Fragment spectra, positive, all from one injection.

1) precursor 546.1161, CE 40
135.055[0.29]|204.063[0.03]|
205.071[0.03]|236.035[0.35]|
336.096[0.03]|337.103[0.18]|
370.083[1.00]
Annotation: C22H23F3N3O8S+; most likely C22H22F3N3O8S as [M+H]+. No structure assigned.
Possible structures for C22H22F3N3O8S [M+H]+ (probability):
  45% Cc1c(OCC(F)(F)F)ccnc1CSc1nc2ccc(OC3OC(C(=O)O)C(O)C(O)C3O)cc2[nH]1
  4% Cc1c(OCC(F)(F)F)ccnc1CSc1nc2c(OC3OC(C(=O)O)C(O)C(O)C3O)cccc2[nH]1 (in silico)
  3% Cc1c(OCC(F)(F)F)ccnc1CSc1nc2c(O)cccc2n1C1OC(C(=O)O)C(O)C(O)C1O (in silico)
  48% none of these
Peak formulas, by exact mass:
  370.083: C16H15F3N3O2S+ (C6H8O6 lost)
  135.055: C7H7N2O+

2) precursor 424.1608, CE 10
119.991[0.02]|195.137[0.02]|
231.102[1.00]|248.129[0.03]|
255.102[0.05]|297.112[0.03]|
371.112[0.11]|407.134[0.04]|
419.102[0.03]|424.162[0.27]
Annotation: Composition C20H26NO9+; not identified further. Class: Stilbenes.
Peak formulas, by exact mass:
  424.162: C20H26NO9+ precursor
  371.112: C20H19O7+ (2 H2O + NH3 lost)
  255.102: C16H15O3+ (C4H11NO6 lost)
  231.102: C14H15O3+ (C6H11NO6 lost)

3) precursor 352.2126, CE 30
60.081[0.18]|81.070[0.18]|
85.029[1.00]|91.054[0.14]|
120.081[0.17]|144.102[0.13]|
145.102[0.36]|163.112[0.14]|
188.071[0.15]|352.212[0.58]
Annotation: Composition C19H30NO5+; not identified further. Class: Fatty Acyls.
Possible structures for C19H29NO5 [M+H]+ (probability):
  6% CCC=CCC1C(=O)C=CC1CC(=O)OC(CC(=O)[O-])C[N+](C)(C)C (in silico)
  94% none of these
Peak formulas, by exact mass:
  352.212: C19H30NO5+ precursor
  188.071: C11H10NO2+ (C8H20O3 lost)
  163.112: C11H15O+ (C8H15NO4 lost)
  145.102: C11H13+
  144.102: C7H14NO2+
  120.081: C8H10N+
  91.054: C7H7+
  85.029: C4H5O2+
  81.070: C6H9+
  60.081: C3H10N+

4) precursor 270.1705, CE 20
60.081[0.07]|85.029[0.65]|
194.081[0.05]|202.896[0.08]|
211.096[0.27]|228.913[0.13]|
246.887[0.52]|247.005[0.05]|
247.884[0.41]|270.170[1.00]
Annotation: Fragments are those of a acylcarnitine. Mass fits CAR 7:2, C14H23NO4, as [M+H]+.
Peak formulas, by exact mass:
  270.170: C14H24NO4+ precursor
  211.096: C11H15O4+ (C3H9N lost)
  85.029: C4H5O2+ (C10H19NO2 lost)
  60.081: C3H10N+

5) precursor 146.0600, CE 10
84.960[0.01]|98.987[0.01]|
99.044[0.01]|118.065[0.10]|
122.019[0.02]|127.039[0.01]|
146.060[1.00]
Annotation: Composition C9H8NO+; not identified further.
Peak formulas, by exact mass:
  146.060: C9H8NO+ precursor
  118.065: C8H8N+ (CO lost)

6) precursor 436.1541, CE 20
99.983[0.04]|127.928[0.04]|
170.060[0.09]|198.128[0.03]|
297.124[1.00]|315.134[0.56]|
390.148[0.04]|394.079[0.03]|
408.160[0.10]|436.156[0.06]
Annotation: C20H26N3O6S+ fits the precursor and fragments; [M+H]+ of C20H25N3O6S. Structure not assigned.
Peak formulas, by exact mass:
  436.156: C20H26N3O6S+ precursor
  408.160: C19H26N3O5S+ (CO lost)
  315.134: C17H19N2O4+ (C3H7NO2S lost)
  297.124: C17H17N2O3+ (C3H9NO3S lost)

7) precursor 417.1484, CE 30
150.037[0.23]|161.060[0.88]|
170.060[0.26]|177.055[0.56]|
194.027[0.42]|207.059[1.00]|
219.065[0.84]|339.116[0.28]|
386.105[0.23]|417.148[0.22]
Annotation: C21H25N2O5S+; most likely C21H24N2O5S as [M+H]+. No structure assigned. Class: Benzothiazepines.
Peak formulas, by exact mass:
  417.148: C21H25N2O5S+ precursor
  386.105: C20H20NO5S+ (CH5N lost)
  339.116: C19H19N2O2S+ (C2H6O3 lost)
  219.065: C12H11O4+ (C9H14N2OS lost)
  207.059: C10H11N2OS+
  194.027: C9H8NO2S+
  177.055: C10H9O3+
  170.060: C11H8NO+
  161.060: C10H9O2+
  150.037: C8H8NS+

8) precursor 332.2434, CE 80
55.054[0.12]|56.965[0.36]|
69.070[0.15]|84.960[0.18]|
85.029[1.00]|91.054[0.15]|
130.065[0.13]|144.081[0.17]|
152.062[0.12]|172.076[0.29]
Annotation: acylcarnitine; CAR 10:0;O; C17H33NO5; [M+H]+. Only the carbons, unsaturation and extra oxygens of the chain are known.
Peak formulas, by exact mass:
  144.081: C10H10N+ (C7H24O5 lost)
  130.065: C9H8N+
  91.054: C7H7+
  85.029: C4H5O2+
  69.070: C5H9+
  55.054: C4H7+

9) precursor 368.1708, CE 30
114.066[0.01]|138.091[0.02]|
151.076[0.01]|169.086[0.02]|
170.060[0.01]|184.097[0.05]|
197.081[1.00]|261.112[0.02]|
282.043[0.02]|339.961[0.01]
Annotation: Composition C18H26NO7+; not identified further. Class: Carboxylic acids and derivatives.
Peak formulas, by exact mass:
  197.081: C10H13O4+ (C8H13NO3 lost)
  184.097: C9H14NO3+ (C9H12O4 lost)

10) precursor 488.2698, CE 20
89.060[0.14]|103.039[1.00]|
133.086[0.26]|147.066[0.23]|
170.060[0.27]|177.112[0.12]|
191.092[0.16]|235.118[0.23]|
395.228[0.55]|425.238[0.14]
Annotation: Composition C20H42NO12+; not identified further. Class: Carboxylic acids and derivatives.
Peak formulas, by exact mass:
  425.238: C19H37O10+ (CH5NO2 lost)
  395.228: C18H35O9+ (C2H7NO3 lost)
  235.118: C10H19O6+
  191.092: C8H15O5+
  177.112: C8H17O4+
  170.060: C11H8NO+
  147.066: C6H11O4+
  133.086: C6H13O3+
  103.039: C4H7O3+
  89.060: C4H9O2+

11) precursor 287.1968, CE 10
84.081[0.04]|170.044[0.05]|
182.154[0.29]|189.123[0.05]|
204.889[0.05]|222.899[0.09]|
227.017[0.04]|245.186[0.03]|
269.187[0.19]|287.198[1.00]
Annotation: C14H27N2O4+; most likely C14H26N2O4 as [M+H]+. No structure assigned. Class: Carboxylic acids and derivatives.
Possible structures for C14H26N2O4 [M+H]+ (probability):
  11% CCCCCC(=O)NCCCCC(NC(C)=O)C(=O)O (in silico)
  89% none of these
Peak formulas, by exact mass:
  287.198: C14H27N2O4+ precursor
  269.187: C14H25N2O3+ (H2O lost)
  245.186: C12H25N2O3+ (C2H2O lost)
  189.123: C8H17N2O3+ (C6H10O lost)
  182.154: C11H20NO+ (C3H7NO3 lost)
  84.081: C5H10N+

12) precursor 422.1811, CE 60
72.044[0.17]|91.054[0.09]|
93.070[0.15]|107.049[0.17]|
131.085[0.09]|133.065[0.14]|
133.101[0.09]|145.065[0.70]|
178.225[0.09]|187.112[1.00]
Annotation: Composition C21H28NO8+; not identified further. Another ion of the same compound would help confirm this.
Peak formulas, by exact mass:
  187.112: C13H15O+
  145.065: C10H9O+
  133.101: C10H13+
  133.065: C9H9O+
  131.085: C10H11+
  107.049: C7H7O+
  93.070: C7H9+
  91.054: C7H7+
  72.044: C3H6NO+

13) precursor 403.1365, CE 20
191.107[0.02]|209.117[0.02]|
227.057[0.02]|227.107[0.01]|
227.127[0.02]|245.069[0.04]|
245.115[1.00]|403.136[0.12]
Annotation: Composition C19H24NaO8+; not identified further. Another ion of the same compound would help confirm this.
Peak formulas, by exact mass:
  403.136: C19H24NaO8+ precursor
  245.115: C13H18NaO3+ (C6H6O5 lost)

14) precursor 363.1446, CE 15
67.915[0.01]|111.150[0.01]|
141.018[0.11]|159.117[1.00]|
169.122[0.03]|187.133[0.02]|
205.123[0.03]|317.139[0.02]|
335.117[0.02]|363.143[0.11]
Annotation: Ion formula probably C19H23O7+.
Peak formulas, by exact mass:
  363.143: C19H23O7+ precursor
  159.117: C12H15+
  141.018: C6H5O4+

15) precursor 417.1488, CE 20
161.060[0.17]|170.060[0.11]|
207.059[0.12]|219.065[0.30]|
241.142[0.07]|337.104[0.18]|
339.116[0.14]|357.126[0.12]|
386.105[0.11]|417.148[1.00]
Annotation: C21H25N2O5S+; most likely C21H24N2O5S as [M+H]+. No structure assigned. Class: Benzothiazepines.
Peak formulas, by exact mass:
  417.148: C21H25N2O5S+ precursor
  386.105: C20H20NO5S+ (CH5N lost)
  339.116: C19H19N2O2S+ (C2H6O3 lost)
  219.065: C12H11O4+ (C9H14N2OS lost)
  207.059: C10H11N2OS+
  170.060: C11H8NO+
  161.060: C10H9O2+

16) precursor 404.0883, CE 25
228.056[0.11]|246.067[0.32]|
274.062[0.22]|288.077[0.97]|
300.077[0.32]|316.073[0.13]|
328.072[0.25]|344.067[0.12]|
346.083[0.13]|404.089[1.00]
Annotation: Level 4: C21H13N3O6 | [M+H]+.
Peak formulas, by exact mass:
  404.089: C21H14N3O6+ precursor
  346.083: C19H12N3O4+ (C2H2O2 lost)
  344.067: C19H10N3O4+ (C2H4O2 lost)
  328.072: C19H10N3O3+ (C2H4O3 lost)
  316.073: C18H10N3O3+ (C3H4O3 lost)
  300.077: C18H10N3O2+ (C3H4O4 lost)
  288.077: C17H10N3O2+ (C4H4O4 lost)
  246.067: C15H8N3O+ (C6H6O5 lost)

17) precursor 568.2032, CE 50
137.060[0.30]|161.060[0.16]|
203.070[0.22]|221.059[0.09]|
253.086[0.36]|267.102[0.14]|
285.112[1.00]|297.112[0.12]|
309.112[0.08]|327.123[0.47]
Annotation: C26H34NO13+; most likely C26H30O13 as [M+NH4]+. No structure assigned.
Peak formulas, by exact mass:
  327.123: C19H19O5+
  309.112: C19H17O4+
  297.112: C18H17O4+
  285.112: C17H17O4+
  267.102: C17H15O3+
  253.086: C16H13O3+
  221.059: C15H9O2+
  203.070: C12H11O3+
  161.060: C10H9O2+
  137.060: C8H9O2+

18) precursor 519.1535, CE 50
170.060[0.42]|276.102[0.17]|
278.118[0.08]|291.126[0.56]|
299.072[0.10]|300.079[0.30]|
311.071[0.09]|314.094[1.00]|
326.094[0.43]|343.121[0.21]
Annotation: C25H28ClN2O8+; most likely C25H27ClN2O8 as [M+H]+. No structure assigned. Class: Organooxygen compounds.
Peak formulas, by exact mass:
  343.121: C19H20ClN2O2+ (C6H8O6 lost)
  326.094: C19H17ClNO2+ (C6H11NO6 lost)
  314.094: C18H17ClNO2+
  300.079: C17H15ClNO2+
  299.072: C17H14ClNO2+•
  291.126: C16H20ClN2O+
  278.118: C18H16NO2+
  276.102: C18H14NO2+
  170.060: C11H8NO+

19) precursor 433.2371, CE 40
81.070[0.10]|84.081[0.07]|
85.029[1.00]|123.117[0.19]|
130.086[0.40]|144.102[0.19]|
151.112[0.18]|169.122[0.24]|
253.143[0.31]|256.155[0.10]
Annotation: C20H37N2O6S+; most likely C20H36N2O6S as [M+H]+. No structure assigned.
Possible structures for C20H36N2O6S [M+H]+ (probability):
  14% CCCCCC=CC(CC(=O)OC(CC(=O)[O-])C[N+](C)(C)C)SCC(N)C(=O)O (in silico)
  3% CCCCCC=CC(CC(=O)OC(CCC(=O)[O-])[N+](C)(C)C)SCC(N)C(=O)O (in silico)
  83% none of these
Peak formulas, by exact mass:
  256.155: C13H22NO4+ (C7H15NO2S lost)
  253.143: C14H21O4+ (C6H16N2O2S lost)
  169.122: C10H17O2+
  151.112: C10H15O+
  144.102: C7H14NO2+
  130.086: C6H12NO2+
  123.117: C9H15+
  85.029: C4H5O2+
  84.081: C5H10N+
  81.070: C6H9+

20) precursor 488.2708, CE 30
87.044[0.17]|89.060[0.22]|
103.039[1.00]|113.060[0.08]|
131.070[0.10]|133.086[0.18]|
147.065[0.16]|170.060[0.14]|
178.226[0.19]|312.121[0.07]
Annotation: C20H42NO12+; most likely C20H38O12 as [M+NH4]+. No structure assigned. Class: Carboxylic acids and derivatives.
Possible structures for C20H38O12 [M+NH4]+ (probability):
  24% COC(=O)CCOCCOCCOCCOCCOCCOCCOCCOCC(=O)O
  17% CC(=O)OCCOCCOCCOCCOCCOCCOCCOCCOCC(=O)O
  3% O=CCOCCOCCOCCOCCOCCOCCOCCOCCOCC(=O)O (in silico)
  56% none of these
Peak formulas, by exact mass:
  170.060: C11H8NO+
  147.065: C6H11O4+
  133.086: C6H13O3+
  131.070: C6H11O3+
  113.060: C6H9O2+
  103.039: C4H7O3+
  89.060: C4H9O2+
  87.044: C4H7O2+

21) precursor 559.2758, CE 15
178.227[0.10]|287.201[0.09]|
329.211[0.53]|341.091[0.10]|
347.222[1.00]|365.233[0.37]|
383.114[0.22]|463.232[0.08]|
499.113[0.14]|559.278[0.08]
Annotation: Composition C27H43O12+; not identified further. Class: Steroids and steroid derivatives.
Peak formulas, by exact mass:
  559.278: C27H43O12+ precursor
  463.232: C25H35O8+ (C2H8O4 lost)
  365.233: C21H33O5+ (C6H10O7 lost)
  347.222: C21H31O4+
  329.211: C21H29O3+
  287.201: C19H27O2+

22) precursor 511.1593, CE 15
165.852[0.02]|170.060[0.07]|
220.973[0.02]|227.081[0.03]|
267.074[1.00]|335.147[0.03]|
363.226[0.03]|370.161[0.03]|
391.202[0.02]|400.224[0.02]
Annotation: Composition C26H24N4NaO6+; not identified further.
Peak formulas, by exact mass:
  267.074: C13H12N2NaO3+
  170.060: C11H8NO+

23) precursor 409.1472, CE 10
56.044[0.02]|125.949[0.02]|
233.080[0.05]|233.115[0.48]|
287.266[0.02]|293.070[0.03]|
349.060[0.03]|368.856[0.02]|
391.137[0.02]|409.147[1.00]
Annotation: Composition C18H26NaO9+; not identified further. Another ion of the same compound would help confirm this.
Peak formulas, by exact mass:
  409.147: C18H26NaO9+ precursor
  391.137: C18H24NaO8+ (H2O lost)
  233.115: C12H18NaO3+ (C6H8O6 lost)

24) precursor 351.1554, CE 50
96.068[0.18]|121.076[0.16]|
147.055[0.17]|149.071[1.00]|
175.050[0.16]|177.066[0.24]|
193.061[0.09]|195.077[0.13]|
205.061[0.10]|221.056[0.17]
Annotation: Composition C17H23N2O6+; not identified further. Possibly formed in the source.
Peak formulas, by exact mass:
  221.056: C10H9N2O4+ (C7H14O2 lost)
  205.061: C10H9N2O3+ (C7H14O3 lost)
  195.077: C9H11N2O3+ (C8H12O3 lost)
  193.061: C9H9N2O3+ (C8H14O3 lost)
  177.066: C9H9N2O2+ (C8H14O4 lost)
  175.050: C9H7N2O2+ (C8H16O4 lost)
  149.071: C8H9N2O+
  147.055: C8H7N2O+
  121.076: C7H9N2+

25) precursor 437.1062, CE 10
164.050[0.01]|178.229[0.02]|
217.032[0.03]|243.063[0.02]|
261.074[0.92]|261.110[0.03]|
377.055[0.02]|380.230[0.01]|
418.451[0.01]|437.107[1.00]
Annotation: C18H22NaO11+; most likely C18H22O11 as [M+Na]+. No structure assigned.
Peak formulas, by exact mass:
  437.107: C18H22NaO11+ precursor
  261.074: C12H14NaO5+ (C6H8O6 lost)

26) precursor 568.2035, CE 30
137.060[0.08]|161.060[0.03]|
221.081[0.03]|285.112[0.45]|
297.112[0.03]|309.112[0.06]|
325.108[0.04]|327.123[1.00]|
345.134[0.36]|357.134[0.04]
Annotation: C26H34NO13+; most likely C26H30O13 as [M+NH4]+. No structure assigned.
Peak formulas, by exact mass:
  345.134: C19H21O6+
  327.123: C19H19O5+
  309.112: C19H17O4+
  285.112: C17H17O4+
  137.060: C8H9O2+

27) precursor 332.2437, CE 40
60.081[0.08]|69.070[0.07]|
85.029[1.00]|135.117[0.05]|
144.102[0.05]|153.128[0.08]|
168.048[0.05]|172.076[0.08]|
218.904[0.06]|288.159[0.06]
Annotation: Lipid: CAR 10:0;O (C17H33NO5, [M+H]+).
Peak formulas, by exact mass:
  153.128: C10H17O+ (C7H17NO4 lost)
  144.102: C7H14NO2+ (C10H20O3 lost)
  135.117: C10H15+ (C7H19NO5 lost)
  85.029: C4H5O2+
  69.070: C5H9+
  60.081: C3H10N+

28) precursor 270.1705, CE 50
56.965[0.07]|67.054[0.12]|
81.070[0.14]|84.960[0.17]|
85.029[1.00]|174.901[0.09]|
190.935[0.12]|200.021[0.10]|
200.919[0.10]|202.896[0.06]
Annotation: Composition C14H24NO4+; not identified further. Class: Fatty Acyls.
Peak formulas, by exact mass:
  85.029: C4H5O2+ (C10H19NO2 lost)
  81.070: C6H9+ (C8H15NO4 lost)
  67.054: C5H7+

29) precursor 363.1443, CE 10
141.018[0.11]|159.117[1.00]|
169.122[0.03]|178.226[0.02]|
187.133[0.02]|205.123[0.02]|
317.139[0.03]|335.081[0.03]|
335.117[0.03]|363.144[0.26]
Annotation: Ion formula probably C19H23O7+.
Peak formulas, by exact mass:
  363.144: C19H23O7+ precursor
  159.117: C12H15+
  141.018: C6H5O4+

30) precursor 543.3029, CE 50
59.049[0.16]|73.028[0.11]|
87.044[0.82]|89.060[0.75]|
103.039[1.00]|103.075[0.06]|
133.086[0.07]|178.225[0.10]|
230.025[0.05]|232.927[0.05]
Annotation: Composition C24H47O13+; not identified further.
Possible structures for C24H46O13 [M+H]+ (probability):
  14% CC(C)(C)OC(=O)COCCOCCOCCOCCOCCOCCOCCOCCOCC(=O)O
  86% none of these
Peak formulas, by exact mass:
  133.086: C6H13O3+
  103.075: C5H11O2+
  103.039: C4H7O3+
  89.060: C4H9O2+
  87.044: C4H7O2+
  73.028: C3H5O2+
  59.049: C3H7O+

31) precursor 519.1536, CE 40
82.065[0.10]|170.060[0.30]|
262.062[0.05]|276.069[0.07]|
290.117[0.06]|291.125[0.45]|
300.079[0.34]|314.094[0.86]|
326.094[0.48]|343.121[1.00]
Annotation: C25H28ClN2O8+; most likely C25H27ClN2O8 as [M+H]+. No structure assigned. Class: Organooxygen compounds.
Peak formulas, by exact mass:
  343.121: C19H20ClN2O2+ (C6H8O6 lost)
  326.094: C19H17ClNO2+ (C6H11NO6 lost)
  314.094: C18H17ClNO2+
  300.079: C17H15ClNO2+
  291.125: C19H17NO2+•
  170.060: C11H8NO+
  82.065: C5H8N+

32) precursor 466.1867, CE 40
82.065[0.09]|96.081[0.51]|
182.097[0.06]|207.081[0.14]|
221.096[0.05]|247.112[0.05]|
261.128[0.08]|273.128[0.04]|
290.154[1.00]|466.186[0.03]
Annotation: Best formula C26H27NO7 as [M+H]+; not identified further.
Peak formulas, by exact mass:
  466.186: C26H28NO7+ precursor
  290.154: C20H20NO+ (C6H8O6 lost)
  261.128: C19H17O+
  247.112: C18H15O+
  221.096: C16H13O+
  207.081: C15H11O+
  182.097: C13H12N+
  96.081: C6H10N+
  82.065: C5H8N+

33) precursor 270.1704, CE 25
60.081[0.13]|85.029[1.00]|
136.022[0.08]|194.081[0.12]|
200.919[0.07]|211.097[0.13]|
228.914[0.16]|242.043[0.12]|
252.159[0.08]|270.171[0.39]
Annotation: Level 3: CAR 7:2 | C14H23NO4 | [M+H]+.
Peak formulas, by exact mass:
  270.171: C14H24NO4+ precursor
  252.159: C14H22NO3+ (H2O lost)
  211.097: C11H15O4+ (C3H9N lost)
  85.029: C4H5O2+ (C10H19NO2 lost)
  60.081: C3H10N+

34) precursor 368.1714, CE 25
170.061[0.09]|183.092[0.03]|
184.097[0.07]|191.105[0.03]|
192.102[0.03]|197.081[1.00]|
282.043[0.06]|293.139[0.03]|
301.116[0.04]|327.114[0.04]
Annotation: Composition C18H26NO7+; not identified further. Class: Carboxylic acids and derivatives.
Peak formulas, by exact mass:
  197.081: C10H13O4+ (C8H13NO3 lost)
  184.097: C9H14NO3+ (C9H12O4 lost)
  170.061: C11H8NO+ (C7H18O6 lost)

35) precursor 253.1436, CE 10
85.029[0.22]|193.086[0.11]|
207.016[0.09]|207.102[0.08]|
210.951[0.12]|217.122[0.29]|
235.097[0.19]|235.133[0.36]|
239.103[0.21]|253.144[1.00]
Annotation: Composition C14H21O4+; not identified further.
Peak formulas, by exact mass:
  253.144: C14H21O4+ precursor
  235.133: C14H19O3+ (H2O lost)
  217.122: C14H17O2+ (2 H2O lost)
  207.102: C12H15O3+ (C2H6O lost)
  193.086: C11H13O3+ (C3H8O lost)
  85.029: C4H5O2+ (C10H16O2 lost)

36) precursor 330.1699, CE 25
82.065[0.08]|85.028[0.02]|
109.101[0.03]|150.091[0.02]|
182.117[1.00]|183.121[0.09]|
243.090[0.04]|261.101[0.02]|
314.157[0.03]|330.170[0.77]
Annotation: C19H24NO4+; most likely C19H23NO4 as [M+H]+. No structure assigned. Class: Cinnamic acids and derivatives.
Possible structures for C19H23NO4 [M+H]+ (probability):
  49% Methylecgonine cinnamate, COC(=O)C1C(OC(=O)C=Cc2ccccc2)CC2CCC1N2C
  51% none of these
Peak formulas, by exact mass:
  330.170: C19H24NO4+ precursor
  182.117: C10H16NO2+ (C9H8O2 lost)
  82.065: C5H8N+

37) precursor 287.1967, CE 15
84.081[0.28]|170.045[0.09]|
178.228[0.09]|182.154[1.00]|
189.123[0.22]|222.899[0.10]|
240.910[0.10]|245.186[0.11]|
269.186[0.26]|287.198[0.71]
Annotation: C14H27N2O4+; most likely C14H26N2O4 as [M+H]+. No structure assigned. Class: Carboxylic acids and derivatives.
Possible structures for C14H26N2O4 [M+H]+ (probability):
  11% CCCCCC(=O)NCCCCC(NC(C)=O)C(=O)O (in silico)
  89% none of these
Peak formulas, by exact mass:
  287.198: C14H27N2O4+ precursor
  269.186: C14H25N2O3+ (H2O lost)
  245.186: C12H25N2O3+ (C2H2O lost)
  189.123: C8H17N2O3+ (C6H10O lost)
  182.154: C11H20NO+ (C3H7NO3 lost)
  84.081: C5H10N+

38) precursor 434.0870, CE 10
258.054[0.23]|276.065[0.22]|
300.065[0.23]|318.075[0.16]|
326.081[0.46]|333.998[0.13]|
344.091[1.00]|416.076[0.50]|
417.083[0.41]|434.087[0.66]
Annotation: Ion C15H20N3O10S+; neutral C15H19N3O10S, RDBE 8; structure open.
Peak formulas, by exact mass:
  434.087: C15H20N3O10S+ precursor
  417.083: C15H19N3O9S+•
  416.076: C15H18N3O9S+ (H2O lost)
  344.091: C13H18N3O6S+ (C2H2O4 lost)
  333.998: C9H8N3O9S+ (C6H12O lost)
  326.081: C13H16N3O5S+ (C2H4O5 lost)
  318.075: C11H16N3O6S+ (C4H4O4 lost)
  300.065: C11H14N3O5S+ (C4H6O5 lost)
  276.065: C9H14N3O5S+ (C6H6O5 lost)
  258.054: C9H12N3O4S+ (C6H8O6 lost)

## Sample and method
Organism listed for the study: Homo sapiens
Project: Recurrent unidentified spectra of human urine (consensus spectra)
